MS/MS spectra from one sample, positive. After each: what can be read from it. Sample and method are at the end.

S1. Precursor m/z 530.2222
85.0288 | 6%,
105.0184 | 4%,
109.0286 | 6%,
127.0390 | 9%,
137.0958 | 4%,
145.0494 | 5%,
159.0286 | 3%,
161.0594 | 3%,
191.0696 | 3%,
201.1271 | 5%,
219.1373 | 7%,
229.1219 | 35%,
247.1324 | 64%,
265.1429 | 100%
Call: Ion C24H36NO12+, likely [M+NH4]+ of C24H32O12; structure open. (p = 0.99). Eluted at 350 s.
Peaks:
  265.1429 C15H21O4+
  247.1324 C15H19O3+
  229.1219 C15H17O2+
  219.1373 C14H19O2+
  201.1271 C14H17O+
  145.0494 C6H9O4+
  127.0390 C6H7O3+
  109.0286 C6H5O2+
  85.0288 C4H5O2+

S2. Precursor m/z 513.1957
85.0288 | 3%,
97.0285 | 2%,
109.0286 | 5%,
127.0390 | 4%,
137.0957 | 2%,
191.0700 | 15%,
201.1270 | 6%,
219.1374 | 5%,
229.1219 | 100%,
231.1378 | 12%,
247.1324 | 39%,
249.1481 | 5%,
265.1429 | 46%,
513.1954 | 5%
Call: Ion formula C24H33O12+; adduct and structure open. (p = 0.99). Eluted at 351 s.
Peaks:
  513.1954 precursor
  265.1429 C15H21O4+
  249.1481 C15H21O3+
  247.1324 C15H19O3+
  231.1378 C15H19O2+
  229.1219 C15H17O2+
  219.1374 C14H19O2+
  201.1270 C14H17O+
  191.0700 C11H11O3+
  109.0286 C6H5O2+

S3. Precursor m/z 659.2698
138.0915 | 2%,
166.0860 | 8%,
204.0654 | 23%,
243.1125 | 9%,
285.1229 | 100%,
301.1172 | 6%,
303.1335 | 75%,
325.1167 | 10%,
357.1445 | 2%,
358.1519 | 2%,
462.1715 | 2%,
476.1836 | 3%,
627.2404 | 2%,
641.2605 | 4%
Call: Ion C35H39N4O9+, likely [M+H]+ of C35H38N4O9; structure open. Likely class: Tetrapyrroles and derivatives. (p = 0.92). Eluted at 353 s.
Chance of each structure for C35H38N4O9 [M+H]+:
  COC(=O)C1C(=O)c2c([nH]c(Cc3[nH]c(C=O)c(C)c3CCO)c2C)C1c1[nH]c(C=C2NC(=O)C(C3CO3)=C2C)c(C)c1CCC(=O)O (in silico), p=0.20
  other, p=0.80
Peaks:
  641.2605 C35H37N4O8+
  325.1167 C18H17N2O4+
  303.1335 C16H19N2O4+
  301.1172 C16H17N2O4+
  285.1229 C16H17N2O3+
  243.1125 C14H15N2O2+
  204.0654 C11H10NO3+
  166.0860 C9H12NO2+

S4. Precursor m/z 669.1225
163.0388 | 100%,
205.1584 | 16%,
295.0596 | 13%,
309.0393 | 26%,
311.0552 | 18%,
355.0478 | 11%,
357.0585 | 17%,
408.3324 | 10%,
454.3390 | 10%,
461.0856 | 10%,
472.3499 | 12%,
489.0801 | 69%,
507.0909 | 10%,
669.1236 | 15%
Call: Unknown. Eluted at 354 s.

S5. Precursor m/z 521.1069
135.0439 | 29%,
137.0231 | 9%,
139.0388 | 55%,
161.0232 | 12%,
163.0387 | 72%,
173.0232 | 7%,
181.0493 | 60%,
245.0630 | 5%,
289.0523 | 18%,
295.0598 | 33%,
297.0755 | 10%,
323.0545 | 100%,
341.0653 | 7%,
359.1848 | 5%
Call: Ion C27H21O11+, likely [M+H]+ of C27H20O11; structure open. (p = 0.94). Eluted at 354 s.
Chance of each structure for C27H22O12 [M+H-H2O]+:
  Lithospermic acid, O=C(C=Cc1ccc(O)c2c1C(C(=O)O)C(c1ccc(O)c(O)c1)O2)OC(Cc1ccc(O)c(O)c1)C(=O)O, p=0.09
  O=C(O)C=Cc1ccc(O)c2c1C(C(=O)OC(Cc1ccc(O)c(O)c1)C(=O)O)C(c1ccc(O)c(O)c1)O2, p=0.08
  other, p=0.83
Peaks:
  341.0653 C18H13O7+
  323.0545 C18H11O6+
  297.0755 C17H13O5+
  295.0598 C17H11O5+
  181.0493 C9H9O4+
  163.0387 C9H7O3+
  161.0232 C9H5O3+
  139.0388 C7H7O3+
  137.0231 C7H5O3+
  135.0439 C8H7O2+

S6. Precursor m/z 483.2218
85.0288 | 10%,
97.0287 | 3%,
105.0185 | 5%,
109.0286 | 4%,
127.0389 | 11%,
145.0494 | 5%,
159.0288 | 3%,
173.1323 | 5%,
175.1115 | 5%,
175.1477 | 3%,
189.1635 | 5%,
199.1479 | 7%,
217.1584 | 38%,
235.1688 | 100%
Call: Ion formula C24H35O10+; adduct and structure open. Likely class: Prenol lipids. (p = 0.97). Eluted at 355 s.
Peaks:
  235.1688 C15H23O2+
  217.1584 C15H21O+
  199.1479 C15H19+
  189.1635 C14H21+
  175.1115 C12H15O+
  173.1323 C13H17+
  145.0494 C6H9O4+
  127.0389 C6H7O3+
  105.0185 C3H5O4+
  85.0288 C4H5O2+

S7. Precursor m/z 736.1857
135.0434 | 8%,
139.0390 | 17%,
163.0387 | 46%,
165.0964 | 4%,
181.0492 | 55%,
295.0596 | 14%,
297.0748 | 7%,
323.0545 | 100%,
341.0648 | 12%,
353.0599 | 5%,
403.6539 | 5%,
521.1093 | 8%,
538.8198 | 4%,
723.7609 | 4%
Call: Level 3: C36H30O16 | [M+NH4]+ | Salvianolic acid B or isomer | O=C(C=Cc1ccc(O)c2c1C(C(=O)OC(Cc1ccc(O)c(O)c1)C(=O)O)C(c1ccc(O)c(O)c1)O2)OC(Cc1ccc(O)c(O)c1)C(=O)O. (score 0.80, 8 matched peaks). Eluted at 355 s.
Peaks:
  341.0648 C18H13O7+
  323.0545 C18H11O6+
  295.0596 C17H11O5+
  181.0492 C9H9O4+
  163.0387 C9H7O3+
  139.0390 C7H7O3+
  135.0434 C8H7O2+

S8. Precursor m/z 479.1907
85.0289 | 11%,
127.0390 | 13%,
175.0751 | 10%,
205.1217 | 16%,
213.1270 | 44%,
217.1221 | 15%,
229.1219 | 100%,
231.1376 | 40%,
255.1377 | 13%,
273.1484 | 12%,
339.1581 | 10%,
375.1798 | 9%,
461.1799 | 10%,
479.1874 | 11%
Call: Ion formula C24H31O10+; adduct and structure open. (p = 0.93). Eluted at 357 s.
Peaks:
  479.1874 precursor
  461.1799 C24H29O9+
  375.1798 C21H27O6+
  339.1581 C21H23O4+
  273.1484 C17H21O3+
  255.1377 C17H19O2+
  231.1376 C15H19O2+
  229.1219 C15H17O2+
  217.1221 C14H17O2+
  213.1270 C15H17O+
  205.1217 C13H17O2+
  175.0751 C11H11O2+
  127.0390 C6H7O3+
  85.0289 C4H5O2+

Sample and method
Source: Thymus praecox
MS platform: Orbitrap Fusion
Study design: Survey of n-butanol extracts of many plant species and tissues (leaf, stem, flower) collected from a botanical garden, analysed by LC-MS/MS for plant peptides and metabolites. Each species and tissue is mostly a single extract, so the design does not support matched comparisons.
Material: stem
Setting: botanical garden, adult live plants
Project: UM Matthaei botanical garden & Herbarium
Keywords: Plant peptides
Repository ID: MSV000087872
